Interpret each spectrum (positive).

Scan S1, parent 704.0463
155.0142 (5, C7H4FO3+), 352.9092 (5, C2F3O17+), 357.1320 (5), 418.9473 (8), 517.9960 (5), 540.0178 (8), 582.0112 (7), 602.0221 (39), 604.0493 (5), 622.0035 (8), 644.0118 (100, C15H16F2N3O23+ (loss of C3H5F)), 645.0193 (18, C15H17F2N3O23+•), 657.9857 (5), 659.0070 (5), 685.9809 (6)
Annotation?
Best formula C18H20F3N3O23 as [M+H]+; not identified further. RT = 3.2 min

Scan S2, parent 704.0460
288.9294 (5), 295.0626 (5), 393.9782 (5), 500.8786 (5), 561.9919 (5), 582.0079 (11), 582.0485 (7), 602.0257 (34), 603.0384 (6), 604.0383 (6), 622.0204 (5), 644.0107 (100, C18H18ClF3NO19+ (loss of CH4N2O)), 644.9677 (5, C16H13ClF3N2O20+ (loss of C3H9N)), 645.0157 (9), 658.0072 (9), 677.9805 (10), 678.9738 (5), 695.9153 (5)
Annotation?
Formula only (level 4): C19H21ClF3N3O20, [M+H]+. RT = 3.4 min

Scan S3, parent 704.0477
188.0279 (6), 214.0764 (7), 249.9960 (7), 357.2238 (5), 361.0326 (6), 370.0072 (6), 405.2785 (6), 531.9283 (9), 595.7272 (6), 598.9503 (6), 602.0121 (10, C15H15F3NO21+), 622.0309 (9), 639.9943 (5), 644.0149 (100, C15H16F2N3O23+ (loss of C3H5F)), 645.0136 (38, C16H16F3N2O22+ (loss of C2H5NO)), 658.2239 (7), 659.9703 (8)
Which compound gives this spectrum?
Formula C18H20F3N3O23 ([M+H]+), rings plus double bonds: 9. No structure assigned. RT = 4.6 min

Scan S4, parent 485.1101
167.0704 (2), 189.0189 (2), 209.0276 (2, C10H9O3S+), 217.0696 (1), 223.0649 (5), 225.0492 (2), 227.0418 (3), 287.0532 (2), 300.0631 (2), 301.0557 (5), 302.0605 (3), 304.0757 (2), 317.0721 (1), 340.1628 (1), 358.0772 (2), 379.8105 (2), 403.9487 (2), 485.1120 (100, precursor)
Best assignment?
The ion is C23H21F3N2NaO3S+. Another ion of the same compound would help confirm this. (p = 0.90). RT = 7.1 min

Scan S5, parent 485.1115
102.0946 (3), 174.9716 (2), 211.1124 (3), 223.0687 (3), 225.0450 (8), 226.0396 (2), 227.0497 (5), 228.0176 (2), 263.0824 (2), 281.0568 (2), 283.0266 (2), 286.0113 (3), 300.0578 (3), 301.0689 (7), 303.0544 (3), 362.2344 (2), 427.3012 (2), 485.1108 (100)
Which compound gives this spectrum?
The ion is C23H21F3N2NaO3S+. Another ion of the same compound would help confirm this. (p = 0.90). RT = 7.1 min

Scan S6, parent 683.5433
140.9738 (4), 150.9322 (5), 159.0027 (4), 167.9260 (4), 208.8970 (4), 216.9203 (10), 226.9444 (4), 237.0282 (4), 265.2528 (5, C18H33O+), 288.0969 (5), 343.2196 (4), 353.1937 (8), 353.2652 (100, C19H38NaO4+), 354.2712 (17), 355.2720 (12), 405.0271 (5), 482.1862 (4), 681.3986 (5)
Identity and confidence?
The ion is C38H76NaO8+. (p = 0.92). RT = 7.3 min

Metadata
Acquired on: maXis
Sample metadata: method: C18 reverse phase, ESI positive, maXis Q-TOF; run type: blank
Study: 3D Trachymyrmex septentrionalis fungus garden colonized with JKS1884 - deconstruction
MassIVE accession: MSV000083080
